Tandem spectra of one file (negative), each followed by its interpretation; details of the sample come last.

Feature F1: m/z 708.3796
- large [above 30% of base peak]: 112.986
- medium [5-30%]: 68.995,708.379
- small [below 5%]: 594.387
Composition C32H55N5NaO11-; not identified further. Another ion of the same compound would help confirm this. Confidence 0.96.
Peak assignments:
68.995 CH2NaO2-
112.986 C2H2NaO4-
708.379 C32H55N5NaO11- (precursor)

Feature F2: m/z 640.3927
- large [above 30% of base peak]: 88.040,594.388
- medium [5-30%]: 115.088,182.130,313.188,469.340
Composition C31H54N5O9-; not identified further. Likely class: Peptidomimetics. Confidence 0.99.
Peak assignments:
88.040 C3H6NO2-
115.088 C5H11N2O-
182.130 C9H16N3O-
313.188 C14H25N4O4-
594.388 C30H52N5O7-

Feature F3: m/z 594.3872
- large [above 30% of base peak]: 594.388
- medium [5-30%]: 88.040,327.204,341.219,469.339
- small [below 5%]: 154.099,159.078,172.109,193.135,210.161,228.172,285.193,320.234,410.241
Ion C30H52N5O7-, likely [M-H]- of C30H53N5O7; structure open. Likely class: Peptidomimetics. Confidence 1.00.
Candidates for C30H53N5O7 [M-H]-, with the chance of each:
emericellamide D, CCCCCCC(C)C1CC(=O)NCC(=O)NC(C(C)C)C(=O)NC(CC(C)C)C(=O)NC(C)C(=O)NC(C)C(=O)O1: 0.07
CCCCCCCCC1CC(=O)NCC(=O)NC(C(C)C)C(=O)NC(CC(C)C)C(=O)NC(C)C(=O)NC(C)C(=O)O1 (in silico): 0.07
emericellamide C, CCCCCCCC1OC(=O)C(C)NC(=O)C(C)NC(=O)C(CC(C)C)NC(=O)C(C(C)C)NC(=O)CNC(=O)C1C: 0.05
something else: 0.81
Peak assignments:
88.040 C3H6NO2-
154.099 C7H12N3O-
159.078 C6H11N2O3-
172.109 C7H14N3O2-
193.135 C11H17N2O-
210.161 C11H20N3O-
228.172 C11H22N3O2-
285.193 C13H25N4O3-
320.234 C18H30N3O2-
327.204 C15H27N4O4-
341.219 C16H29N4O4-
410.241 C19H32N5O5-
469.339 C24H45N4O5-
594.388 C30H52N5O7- (precursor)

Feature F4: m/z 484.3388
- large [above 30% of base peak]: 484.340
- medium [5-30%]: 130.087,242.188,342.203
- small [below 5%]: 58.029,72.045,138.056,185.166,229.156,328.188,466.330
Ion C25H46N3O6-, likely [M-H]- of C25H47N3O6; structure open. Confidence 0.98.
Peak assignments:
58.029 C2H4NO-
72.045 C3H6NO-
130.087 C6H12NO2-
138.056 C7H8NO2-
185.166 C10H21N2O-
229.156 C11H21N2O3-
242.188 C12H24N3O2-
328.188 C15H26N3O5-
342.203 C16H28N3O5-
466.330 C25H44N3O5-
484.340 C25H46N3O6- (precursor)

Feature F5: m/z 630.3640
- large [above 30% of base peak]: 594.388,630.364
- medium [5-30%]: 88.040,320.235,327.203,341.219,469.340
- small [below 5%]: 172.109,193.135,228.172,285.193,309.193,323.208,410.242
Ion C30H53ClN5O7-, likely [M+Cl]- of C30H53N5O7; structure open. Likely class: Peptidomimetics. Confidence 0.98.
Candidates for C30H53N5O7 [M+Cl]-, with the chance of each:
emericellamide D, CCCCCCC(C)C1CC(=O)NCC(=O)NC(C(C)C)C(=O)NC(CC(C)C)C(=O)NC(C)C(=O)NC(C)C(=O)O1: 0.14
emericellamide C, CCCCCCCC1OC(=O)C(C)NC(=O)C(C)NC(=O)C(CC(C)C)NC(=O)C(C(C)C)NC(=O)CNC(=O)C1C: 0.11
CCCCCCCCC1CC(=O)NCC(=O)NC(C(C)C)C(=O)NC(CC(C)C)C(=O)NC(C)C(=O)NC(C)C(=O)O1 (in silico): 0.09
CCCCCCC(C)C1OC(=O)CNC(=O)C(C)NC(=O)C(CC(C)C)NC(=O)C(C(C)C)NC(=O)CNC(=O)C1C: 0.04
something else: 0.62
Peak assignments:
88.040 C3H6NO2-
172.109 C7H14N3O2-
193.135 C11H17N2O-
228.172 C11H22N3O2-
285.193 C13H25N4O3-
309.193 C15H25N4O3-
320.235 C18H30N3O2-
327.203 C15H27N4O4-
341.219 C16H29N4O4-
410.242 C19H32N5O5-
469.340 C24H45N4O5-
594.388 C30H52N5O7-
630.364 C30H53ClN5O7- (precursor)

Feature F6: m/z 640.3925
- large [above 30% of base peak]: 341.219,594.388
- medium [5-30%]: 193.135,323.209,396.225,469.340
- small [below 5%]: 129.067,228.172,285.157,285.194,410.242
Composition C31H54N5O9-; not identified further. Likely class: Peptidomimetics. Confidence 1.00.
Peak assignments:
129.067 C5H9N2O2-
193.135 C11H17N2O-
228.172 C11H22N3O2-
285.157 C12H21N4O4-
285.194 C13H25N4O3-
323.209 C16H27N4O3-
341.219 C16H29N4O4-
396.225 C18H30N5O5-
594.388 C30H52N5O7-

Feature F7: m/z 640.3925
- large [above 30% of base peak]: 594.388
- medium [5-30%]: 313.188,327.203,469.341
Composition C31H54N5O9-; not identified further. Likely class: Peptidomimetics. Confidence 0.99.
Peak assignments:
313.188 C14H25N4O4-
469.341 C24H45N4O5-
594.388 C30H52N5O7-

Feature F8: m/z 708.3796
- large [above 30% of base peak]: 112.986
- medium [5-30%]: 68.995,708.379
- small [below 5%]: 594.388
Composition C32H55N5NaO11-; not identified further. Another ion of the same compound would help confirm this. Confidence 0.96.
Peak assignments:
68.995 CH2NaO2-
112.986 C2H2NaO4-
708.379 C32H55N5NaO11- (precursor)

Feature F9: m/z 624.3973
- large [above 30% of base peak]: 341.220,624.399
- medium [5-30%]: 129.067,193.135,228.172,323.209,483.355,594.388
Ion C31H54N5O8-, likely [M-H]- of C31H55N5O8; structure open. Confidence 0.92.
Peak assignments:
129.067 C5H9N2O2-
193.135 C11H17N2O-
228.172 C11H22N3O2-
323.209 C16H27N4O3-
341.220 C16H29N4O4-
483.355 C25H47N4O5-
594.388 C30H52N5O7-
624.399 C31H54N5O8- (precursor)

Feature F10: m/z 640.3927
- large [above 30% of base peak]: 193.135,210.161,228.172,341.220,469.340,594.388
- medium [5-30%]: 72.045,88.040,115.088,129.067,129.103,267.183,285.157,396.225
Composition C31H54N5O9-; not identified further. Likely class: Peptidomimetics. Confidence 1.00.
Peak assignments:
72.045 C3H6NO-
88.040 C3H6NO2-
115.088 C5H11N2O-
129.067 C5H9N2O2-
129.103 C6H13N2O-
193.135 C11H17N2O-
210.161 C11H20N3O-
228.172 C11H22N3O2-
267.183 C13H23N4O2-
285.157 C12H21N4O4-
341.220 C16H29N4O4-
594.388 C30H52N5O7-

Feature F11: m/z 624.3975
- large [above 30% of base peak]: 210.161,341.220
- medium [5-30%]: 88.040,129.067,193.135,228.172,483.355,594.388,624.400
Ion C31H54N5O8-, likely [M-H]- of C31H55N5O8; structure open. Confidence 0.91.
Peak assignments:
88.040 C3H6NO2-
129.067 C5H9N2O2-
193.135 C11H17N2O-
210.161 C11H20N3O-
228.172 C11H22N3O2-
341.220 C16H29N4O4-
483.355 C25H47N4O5-
594.388 C30H52N5O7-
624.400 C31H54N5O8- (precursor)

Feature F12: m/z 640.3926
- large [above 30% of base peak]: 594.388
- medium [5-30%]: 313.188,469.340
Composition C31H54N5O9-; not identified further. Likely class: Peptidomimetics. Confidence 0.99.
Peak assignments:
313.188 C14H25N4O4-
469.340 C24H45N4O5-
594.388 C30H52N5O7-

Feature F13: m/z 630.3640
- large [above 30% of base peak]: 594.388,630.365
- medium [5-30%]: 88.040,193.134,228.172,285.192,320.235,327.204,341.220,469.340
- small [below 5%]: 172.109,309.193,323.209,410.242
Ion C30H53ClN5O7-, likely [M+Cl]- of C30H53N5O7; structure open. Likely class: Peptidomimetics. Confidence 0.98.
Candidates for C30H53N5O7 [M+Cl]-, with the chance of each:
emericellamide D, CCCCCCC(C)C1CC(=O)NCC(=O)NC(C(C)C)C(=O)NC(CC(C)C)C(=O)NC(C)C(=O)NC(C)C(=O)O1: 0.14
emericellamide C, CCCCCCCC1OC(=O)C(C)NC(=O)C(C)NC(=O)C(CC(C)C)NC(=O)C(C(C)C)NC(=O)CNC(=O)C1C: 0.11
CCCCCCCCC1CC(=O)NCC(=O)NC(C(C)C)C(=O)NC(CC(C)C)C(=O)NC(C)C(=O)NC(C)C(=O)O1 (in silico): 0.09
CCCCCCC(C)C1OC(=O)CNC(=O)C(C)NC(=O)C(CC(C)C)NC(=O)C(C(C)C)NC(=O)CNC(=O)C1C: 0.04
something else: 0.62
Peak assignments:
88.040 C3H6NO2-
172.109 C7H14N3O2-
193.134 C11H17N2O-
228.172 C11H22N3O2-
309.193 C15H25N4O3-
320.235 C18H30N3O2-
323.209 C16H27N4O3-
327.204 C15H27N4O4-
341.220 C16H29N4O4-
594.388 C30H52N5O7-
630.365 C30H53ClN5O7- (precursor)

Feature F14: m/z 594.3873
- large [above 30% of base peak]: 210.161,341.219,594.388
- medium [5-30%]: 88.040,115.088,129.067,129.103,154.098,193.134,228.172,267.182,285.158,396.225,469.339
Ion C30H52N5O7-, likely [M-H]- of C30H53N5O7; structure open. Likely class: Peptidomimetics. Confidence 0.96.
Peak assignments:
88.040 C3H6NO2-
115.088 C5H11N2O-
129.067 C5H9N2O2-
129.103 C6H13N2O-
154.098 C7H12N3O-
193.134 C11H17N2O-
210.161 C11H20N3O-
228.172 C11H22N3O2-
285.158 C12H21N4O4-
341.219 C16H29N4O4-
396.225 C18H30N5O5-
469.339 C24H45N4O5-
594.388 C30H52N5O7- (precursor)

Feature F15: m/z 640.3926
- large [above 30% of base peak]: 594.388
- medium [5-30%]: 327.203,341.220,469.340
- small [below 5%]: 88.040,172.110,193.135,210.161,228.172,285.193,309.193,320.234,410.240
Composition C31H54N5O9-; not identified further. Likely class: Peptidomimetics. Confidence 1.00.
Peak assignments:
88.040 C3H6NO2-
193.135 C11H17N2O-
228.172 C11H22N3O2-
320.234 C18H30N3O2-
341.220 C16H29N4O4-
469.340 C24H45N4O5-
594.388 C30H52N5O7-

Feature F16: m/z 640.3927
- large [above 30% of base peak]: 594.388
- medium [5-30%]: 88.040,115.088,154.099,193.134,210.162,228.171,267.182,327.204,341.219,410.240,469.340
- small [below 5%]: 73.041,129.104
Composition C31H54N5O9-; not identified further. Likely class: Peptidomimetics. Confidence 1.00.
Peak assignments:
73.041 C2H5N2O-
88.040 C3H6NO2-
115.088 C5H11N2O-
154.099 C7H12N3O-
193.134 C11H17N2O-
210.162 C11H20N3O-
228.171 C11H22N3O2-
327.204 C15H27N4O4-
410.240 C18H36NO9-
594.388 C30H52N5O7-

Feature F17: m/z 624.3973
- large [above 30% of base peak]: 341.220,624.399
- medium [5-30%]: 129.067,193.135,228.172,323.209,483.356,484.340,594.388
Ion C31H54N5O8-, likely [M-H]- of C31H55N5O8; structure open. Confidence 0.92.
Peak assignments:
129.067 C5H9N2O2-
193.135 C11H17N2O-
228.172 C11H22N3O2-
323.209 C16H27N4O3-
341.220 C16H29N4O4-
483.356 C25H47N4O5-
484.340 C25H46N3O6-
594.388 C30H52N5O7-
624.399 C31H54N5O8- (precursor)

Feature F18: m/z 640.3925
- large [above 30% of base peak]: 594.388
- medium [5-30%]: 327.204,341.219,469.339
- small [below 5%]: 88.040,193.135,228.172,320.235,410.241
Composition C31H54N5O9-; not identified further. Likely class: Peptidomimetics. Confidence 1.00.
Peak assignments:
327.204 C15H27N4O4-
594.388 C30H52N5O7-

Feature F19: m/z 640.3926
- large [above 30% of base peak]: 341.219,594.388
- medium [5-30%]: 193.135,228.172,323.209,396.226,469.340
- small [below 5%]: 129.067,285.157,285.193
Composition C31H54N5O9-; not identified further. Likely class: Peptidomimetics. Confidence 1.00.
Peak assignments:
129.067 C5H9N2O2-
193.135 C11H17N2O-
228.172 C11H22N3O2-
285.193 C13H25N4O3-
341.219 C16H29N4O4-
396.226 C18H30N5O5-
469.340 C24H45N4O5-
594.388 C30H52N5O7-

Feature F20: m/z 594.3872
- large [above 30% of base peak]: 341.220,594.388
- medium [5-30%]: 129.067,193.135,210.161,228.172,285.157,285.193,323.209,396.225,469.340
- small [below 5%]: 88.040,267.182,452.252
Ion C30H52N5O7-, likely [M-H]- of C30H53N5O7; structure open. Likely class: Peptidomimetics. Confidence 0.97.
Peak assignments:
88.040 C3H6NO2-
129.067 C5H9N2O2-
193.135 C11H17N2O-
210.161 C11H20N3O-
228.172 C11H22N3O2-
285.157 C12H21N4O4-
285.193 C13H25N4O3-
323.209 C16H27N4O3-
341.220 C16H29N4O4-
396.225 C18H30N5O5-
452.252 C21H34N5O6-
469.340 C24H45N4O5-
594.388 C30H52N5O7- (precursor)
